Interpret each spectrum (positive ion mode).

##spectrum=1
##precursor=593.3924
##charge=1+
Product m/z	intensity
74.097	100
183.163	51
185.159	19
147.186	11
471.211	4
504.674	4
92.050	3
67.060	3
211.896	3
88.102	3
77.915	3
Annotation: Unknown. Retention 78 s.

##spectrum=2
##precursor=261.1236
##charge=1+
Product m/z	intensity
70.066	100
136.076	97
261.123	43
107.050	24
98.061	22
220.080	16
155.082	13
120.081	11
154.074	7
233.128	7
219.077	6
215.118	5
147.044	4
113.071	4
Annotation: [M+H]+ of cyclo(tyrosyl-prolyl) (C14H16N2O3); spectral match. O=C1C(Cc2ccc(O)cc2)N=C(O)C2CCCN12. Class: Organic acids and derivatives / Carboxylic acids and derivatives. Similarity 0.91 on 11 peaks. Retention 78 s.
Assigned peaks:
  m/z 70.066 C4H8N+ pyrrolinium (proline/pyrrolidine immonium)
  m/z 98.061 C5H8NO+
  m/z 107.050 C7H7O+ hydroxybenzyl
  m/z 113.071 C5H9N2O+
  m/z 136.076 C8H10NO+ tyrosine immonium
  m/z 147.044 C9H7O2+
  m/z 155.082 C7H11N2O2+ from *C1N=C(O)C2CCCN2C1=O
  m/z 233.128 C13H17N2O2+
  m/z 261.123 C14H17N2O3+ precursor

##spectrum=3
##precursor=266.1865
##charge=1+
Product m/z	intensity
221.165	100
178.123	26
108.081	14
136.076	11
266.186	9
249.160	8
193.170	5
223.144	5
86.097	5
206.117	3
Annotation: Ion formula probably C14H24N3O2+. Confidence 0.82. Retention 79 s.
Assigned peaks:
  m/z 86.097 C5H12N+
  m/z 108.081 C7H10N+
  m/z 136.076 C8H10NO+
  m/z 178.123 C11H16NO+
  m/z 193.170 C12H21N2+
  m/z 221.165 C13H21N2O+
  m/z 223.144 C12H19N2O2+
  m/z 249.160 C14H21N2O2+
  m/z 266.186 C14H24N3O2+ precursor

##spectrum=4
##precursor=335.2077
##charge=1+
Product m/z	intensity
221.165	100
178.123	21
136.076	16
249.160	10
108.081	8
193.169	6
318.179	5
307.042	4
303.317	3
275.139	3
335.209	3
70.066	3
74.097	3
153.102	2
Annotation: Ion formula probably C17H27N4O3+. Confidence 0.76. Retention 79 s.
Assigned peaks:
  m/z 108.081 C7H10N+
  m/z 136.076 C8H10NO+
  m/z 178.123 C11H16NO+
  m/z 193.169 C12H21N2+
  m/z 221.165 C13H21N2O+
  m/z 249.160 C14H21N2O2+
  m/z 335.209 C17H27N4O3+ precursor

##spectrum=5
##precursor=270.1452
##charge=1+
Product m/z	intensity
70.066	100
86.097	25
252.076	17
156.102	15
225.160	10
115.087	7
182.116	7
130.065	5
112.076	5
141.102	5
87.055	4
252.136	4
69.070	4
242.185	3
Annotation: Ion formula probably C12H20N3O4+. Confidence 0.51. Retention 81 s.
Assigned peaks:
  m/z 70.066 C4H8N+
  m/z 86.097 C5H12N+
  m/z 87.055 C3H7N2O+
  m/z 112.076 C6H10NO+
  m/z 115.087 C5H11N2O+
  m/z 130.065 C9H8N+
  m/z 141.102 C7H13N2O+
  m/z 156.102 C8H14NO2+

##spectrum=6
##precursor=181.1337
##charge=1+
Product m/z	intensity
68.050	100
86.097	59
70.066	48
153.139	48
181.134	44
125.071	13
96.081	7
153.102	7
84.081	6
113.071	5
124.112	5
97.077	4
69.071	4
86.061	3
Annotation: The ion is C10H17N2O+. Confidence 0.97. Retention 81 s.
Assigned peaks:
  m/z 68.050 C4H6N+
  m/z 69.071 C5H9+
  m/z 70.066 C4H8N+
  m/z 84.081 C5H10N+
  m/z 86.097 C5H12N+
  m/z 96.081 C6H10N+
  m/z 97.077 C5H9N2+
  m/z 113.071 C5H9N2O+
  m/z 124.112 C8H14N+
  m/z 125.071 C6H9N2O+
  m/z 153.102 C8H13N2O+
  m/z 153.139 C9H17N2+
  m/z 181.134 C10H17N2O+ precursor

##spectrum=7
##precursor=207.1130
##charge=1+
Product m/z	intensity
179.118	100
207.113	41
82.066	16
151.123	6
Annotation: The ion is C11H15N2O2+. Confidence 0.99. Retention 82 s.
Assigned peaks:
  m/z 82.066 C5H8N+
  m/z 151.123 C9H15N2+
  m/z 179.118 C10H15N2O+
  m/z 207.113 C11H15N2O2+ precursor
Chance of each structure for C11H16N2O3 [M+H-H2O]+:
  O=C(O)C1CCCN1C(=O)C1=NCCCC1 (in silico) 0.13
  not listed 0.87

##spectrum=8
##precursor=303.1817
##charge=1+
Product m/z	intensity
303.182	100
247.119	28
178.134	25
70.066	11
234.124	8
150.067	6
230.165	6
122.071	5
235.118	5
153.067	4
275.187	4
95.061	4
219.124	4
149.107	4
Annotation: C16H23N4O2+; most likely C16H22N4O2 as [M+H]+. No structure assigned. Likely class: Carboxylic acids and derivatives. Confidence 0.99. Retention 83 s.
Assigned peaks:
  m/z 70.066 C4H8N+
  m/z 95.061 C5H7N2+
  m/z 122.071 C6H8N3+
  m/z 149.107 C9H13N2+
  m/z 150.067 C7H8N3O+
  m/z 153.067 C7H9N2O2+
  m/z 178.134 C10H16N3+
  m/z 219.124 C11H15N4O+
  m/z 230.165 C14H20N3+
  m/z 234.124 C12H16N3O2+
  m/z 247.119 C12H15N4O2+
  m/z 275.187 C15H23N4O+
  m/z 303.182 C16H23N4O2+ precursor
Chance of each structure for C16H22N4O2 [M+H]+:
  C=CC(C)(C)c1[nH]cnc1CC1NC(=O)C2CCCN2C1=O (in silico) 0.07
  CC(C)=CCc1ncc(CC2N=C(O)C3CCCN3C2=O)[nH]1 (in silico) 0.07
  Viridamine, CC(C)=CCc1ncc(C=C2N=C(O)C(C(C)C)N=C2O)[nH]1 0.06
  not listed 0.80

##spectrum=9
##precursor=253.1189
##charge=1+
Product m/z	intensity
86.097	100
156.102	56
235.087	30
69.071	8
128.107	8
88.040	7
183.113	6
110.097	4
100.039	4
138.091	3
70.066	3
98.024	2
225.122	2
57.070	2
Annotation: The ion is C12H17N2O4+. Likely class: Carboxylic acids and derivatives. Confidence 0.98. Retention 83 s.
Assigned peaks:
  m/z 69.071 C5H9+
  m/z 86.097 C5H12N+
  m/z 88.040 C3H6NO2+
  m/z 128.107 C7H14NO+
  m/z 156.102 C8H14NO2+
  m/z 183.113 C9H15N2O2+

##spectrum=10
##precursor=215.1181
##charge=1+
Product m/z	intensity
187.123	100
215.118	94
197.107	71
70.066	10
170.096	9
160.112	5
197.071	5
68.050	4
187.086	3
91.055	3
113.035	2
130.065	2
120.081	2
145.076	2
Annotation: The ion is C13H15N2O+. Confidence 0.99. Retention 84 s.
Assigned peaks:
  m/z 70.066 C4H8N+
  m/z 160.112 C11H14N+
  m/z 170.096 C12H12N+
  m/z 187.123 C12H15N2+
  m/z 197.107 C13H13N2+
  m/z 215.118 C13H15N2O+ precursor

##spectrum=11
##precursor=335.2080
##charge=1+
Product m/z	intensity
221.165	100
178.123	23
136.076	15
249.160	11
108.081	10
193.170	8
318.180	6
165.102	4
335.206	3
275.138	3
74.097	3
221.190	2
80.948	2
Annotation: Ion formula probably C17H27N4O3+. Confidence 0.76. Retention 85 s.
Assigned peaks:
  m/z 108.081 C7H10N+
  m/z 136.076 C8H10NO+
  m/z 165.102 C9H13N2O+
  m/z 178.123 C11H16NO+
  m/z 193.170 C12H21N2+
  m/z 221.165 C13H21N2O+
  m/z 249.160 C14H21N2O2+
  m/z 335.206 C17H27N4O3+ precursor

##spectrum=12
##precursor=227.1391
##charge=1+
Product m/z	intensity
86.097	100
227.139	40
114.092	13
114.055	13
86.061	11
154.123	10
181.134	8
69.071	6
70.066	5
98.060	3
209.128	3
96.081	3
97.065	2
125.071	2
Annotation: C11H19N2O3+; most likely C11H18N2O3 as [M+H]+. No structure assigned. Likely class: Carboxylic acids and derivatives. Confidence 0.83. Retention 86 s.
Assigned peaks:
  m/z 69.071 C5H9+
  m/z 70.066 C4H8N+
  m/z 86.061 C4H8NO+
  m/z 86.097 C5H12N+
  m/z 114.055 C5H8NO2+
  m/z 114.092 C6H12NO+
  m/z 154.123 C9H16NO+
  m/z 181.134 C10H17N2O+
  m/z 227.139 C11H19N2O3+ precursor
Chance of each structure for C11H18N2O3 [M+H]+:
  cyclo(L-Leu-L-4-Hyp), CC(C)CC1NC(=O)C2CC(O)CN2C1=O 0.15
  CC(C)CC1NC(=O)C2C(O)CCN2C1=O 0.11
  CCC(C)C1NC(=O)C2CC(O)CN2C1=O 0.06
  CCC(C)C1NC(=O)C2C(O)CCN2C1=O 0.04
  CC(C)CC1N=C(O)C2CCC(O)N2C1=O 0.03
  not listed 0.61

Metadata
Source: Bacillus subtilis
Run details: treatment: untreated control
Project: ChemProp2-Xenobiotic Metabolism
Repository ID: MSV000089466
